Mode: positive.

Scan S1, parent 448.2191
129.1024,100 240.1344,28(C11H18N3O3+) 192.0657,16(C10H10NO3+) 84.0814,14(C5H10N+) 222.1238,13(C11H16N3O2+) 209.0922,8(C10H13N2O3+) 163.0867,8(C9H11N2O+) 94.0656,7(C6H8N+) 70.0658,5(C4H8N+) 146.0601,4(C9H8NO+) 120.0447,4(C7H6NO+) 139.0867,4(C7H11N2O+) 130.1059,4 448.2193,3(C21H30N5O6+ precursor) 72.0814,3 174.0551,3 223.1078,3 257.1609,2 136.0758,2 86.0970,2 241.1377,2 258.1449,2
Identity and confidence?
C21H30N5O6+; most likely C21H29N5O6 as [M+H]+. No structure assigned. RT 6.7 min.
Chance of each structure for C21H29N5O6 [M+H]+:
- NCCCCC(NC(=O)C1CCC(=O)N1)C(=O)NC(CC(=O)c1ccccc1N)C(=O)O (in silico) 16%
- other 84%

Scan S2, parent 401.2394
116.0708,100(C5H10NO2+) 197.1285,94(C10H17N2O2+) 187.1077,65(C8H15N2O3+) 86.0969,41(C5H12N+) 70.0658,19(C4H8N+) 268.1655,18(C13H22N3O3+ loss of C5H11NO3) 175.1190,17(C6H15N4O2+) 200.1394,15(C9H18N3O2+) 187.1441,11(C9H19N2O2+) 215.1391,8(C10H19N2O3+ loss of C8H14N2O3) 198.1319,8 185.0921,7(C8H13N2O3+) 385.2192,6 142.1227,4(C8H16NO+) 188.1111,4 155.0815,4(C7H11N2O2+) 173.0921,4 117.0742,4 74.0970,4 213.0870,3 202.1074,3 158.0925,3
What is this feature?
C18H33N4O6+; most likely C18H32N4O6 as [M+H]+. No structure assigned. Likely class: Polypeptides. RT 6.4 min.
Chance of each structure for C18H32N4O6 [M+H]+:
- CC(C)CC(N)C(=O)NC(C(=O)NC(C)C(=O)N1CCCC1C(=O)O)C(C)O (in silico) 13%
- CCC(C)C(N)C(=O)NC(C(=O)NC(C)C(=O)N1CCCC1C(=O)O)C(C)O (in silico) 6%
- other 81%

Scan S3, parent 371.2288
129.1023,100 240.1342,30(C11H18N3O3+ loss of C6H13NO2) 84.0813,13(C5H10N+) 258.1447,11(C11H20N3O4+ loss of C6H11NO) 222.1237,11(C11H16N3O2+ loss of C6H15NO3) 371.2287,9(C17H31N4O5+ precursor) 86.0969,7(C5H12N+) 130.1057,5 223.1077,4(C11H15N2O3+ loss of C6H16N2O2) 139.0866,3 132.1020,3 195.1128,3 241.1375,3 84.0449,3 270.1811,3 260.1968,2 353.2181,2 91.0578,2 335.2076,1
Identity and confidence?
Ion formula C17H31N4O5+; adduct and structure open. RT 6.1 min.
Chance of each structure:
- Glu-Lys-Leu, CC(C)CC(NC(=O)C(CCCCN)NC(=O)C(N)CCC(=O)O)C(=O)O as [M+H-H2O]+ 6%
- CC(C)CC(NC(=O)C(CCCCN)NC(=O)C1CCC(=O)N1)C(=O)O as [M+H]+ (in silico) 4%
- Glu-Lys-Ile, CCC(C)C(NC(=O)C(CCCCN)NC(=O)C(N)CCC(=O)O)C(=O)O as [M+H-H2O]+ 4%
- other 86%

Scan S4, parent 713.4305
713.4304,100(C31H57N10O9+ precursor) 70.0658,24(C4H8N+) 197.1286,20(C10H17N2O2+) 175.1191,19(C6H15N4O2+) 169.1336,18(C9H17N2O+) 411.2350,16 303.3293,11 268.1655,11(C13H22N3O3+) 112.0872,9(C5H10N3+) 215.1139,8(C8H15N4O3+) 86.0970,8(C5H12N+) 368.2292,8 169.0973,7(C8H13N2O2+) 271.1765,7(C12H23N4O3+) 158.0925,6(C6H12N3O2+) 428.2614,6 232.1405,5(C8H18N5O3+) 254.1499,5(C12H20N3O3+) 669.4047,5(C29H53N10O8+ loss of C2H4O) 172.1081,4(C7H14N3O2+) 72.0814,4(C4H10N+) 482.2722,3(C21H36N7O6+)
Identity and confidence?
C31H57N10O9+; most likely C31H56N10O9 as [M+H]+. No structure assigned. Likely class: Polypeptides. RT 6.2 min.

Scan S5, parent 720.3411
203.1027,100(C8H15N2O4+) 189.0871,65(C7H13N2O4+) 70.0658,52(C4H8N+) 405.1616,37 86.0970,29(C5H12N+) 387.1510,23 217.0820,21(C8H13N2O5+) 217.8355,21 161.0921,20(C6H13N2O3+) 272.1241,16(C11H18N3O5+) 74.0607,15(C3H8NO+) 171.0764,13(C7H11N2O3+) 254.1136,13(C11H16N3O4+) 369.1404,11 217.8421,11 185.0921,10(C8H13N2O3+) 143.0816,9(C6H11N2O2+) 217.8433,9 303.3299,8 482.2248,8 500.2351,8 300.1191,8(C12H18N3O6+)
Which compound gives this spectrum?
C29H50N7O14+; most likely C29H49N7O14 as [M+H]+. No structure assigned. RT 6.4 min.

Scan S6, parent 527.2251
249.0982,100(C11H13N4O3+) 221.1033,37(C10H13N4O2+) 116.0709,12(C5H10NO2+) 136.0758,12(C8H10NO+) 412.1614,10(C20H22N5O5+ loss of C5H9NO2) 250.1015,9 279.1339,7(C14H19N2O4+) 110.0716,5(C5H8N3+) 70.0658,4(C4H8N+) 456.1852,3 129.1024,3 527.2223,3(C25H31N6O7+ precursor) 384.1665,3 86.0970,3 222.1067,3 176.0819,3 166.0611,2 84.0813,2 219.1009,2 439.1586,2 413.1648,1 219.1028,1
What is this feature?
C25H31N6O7+; most likely C25H30N6O7 as [M+H]+. No structure assigned. Likely class: Polypeptides. RT 6.2 min.
Chance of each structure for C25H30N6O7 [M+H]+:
- O=C1CCC(C(=O)NC(Cc2cnc[nH]2)C(=O)NC(Cc2ccc(O)cc2)C(=O)N2CCCC2C(=O)O)N1 (in silico) 21%
- other 79%

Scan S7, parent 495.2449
233.1648,100(C14H21N2O+) 120.0810,88(C8H10N+) 86.0969,85(C5H12N+) 217.0819,67(C8H13N2O5+) 106.0502,23(C3H8NO3+) 261.1597,18(C15H21N2O2+) 199.0714,12(C8H11N2O4+) 234.1682,9 243.1339,6(C11H19N2O4+) 235.0924,4(C8H15N2O6+) 102.0553,4(C4H8NO2+) 84.0449,4(C4H6NO+) 121.0844,4 215.1391,3 218.0853,3 84.0813,3 70.0658,3 219.1025,3 87.1003,2 219.1043,2 129.1023,2 262.1631,2
Identity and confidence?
Ion formula C23H35N4O8+; adduct and structure open. Likely class: Polypeptides. RT 6.2 min.

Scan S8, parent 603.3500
129.1024,100 261.1233,48(C14H17N2O3+) 72.0814,47(C4H10N+) 70.0658,44(C4H8N+) 233.1285,32(C13H17N2O2+) 136.0758,29(C8H10NO+) 84.0813,26(C5H10N+) 244.1656,21(C11H22N3O3+) 197.1285,19(C10H17N2O2+) 360.1916,16(C19H26N3O4+) 325.2233,15(C16H29N4O3+) 169.1336,14(C9H17N2O+) 488.2869,12(C25H38N5O5+ loss of C5H9NO2) 219.1000,10 226.1186,9(C10H16N3O3+) 228.1707,9(C11H22N3O2+) 603.3500,9(C30H47N6O7+ precursor) 219.1020,6(C13H15O3+) 219.0986,6 86.0969,5(C5H12N+) 118.0865,5(C5H12NO2+) 303.3304,4
What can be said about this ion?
C30H47N6O7+; most likely C30H46N6O7 as [M+H]+. No structure assigned. Likely class: Polypeptides. RT 6.2 min.

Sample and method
Organism or sample type: Vipera
Mass spectrometer: Q Exactive HF
Preparation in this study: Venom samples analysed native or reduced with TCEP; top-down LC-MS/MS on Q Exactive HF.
Sample metadata: material: venom; treatment: reduced with TCEP
Title: Top-down venomics of 12 turkish viper species
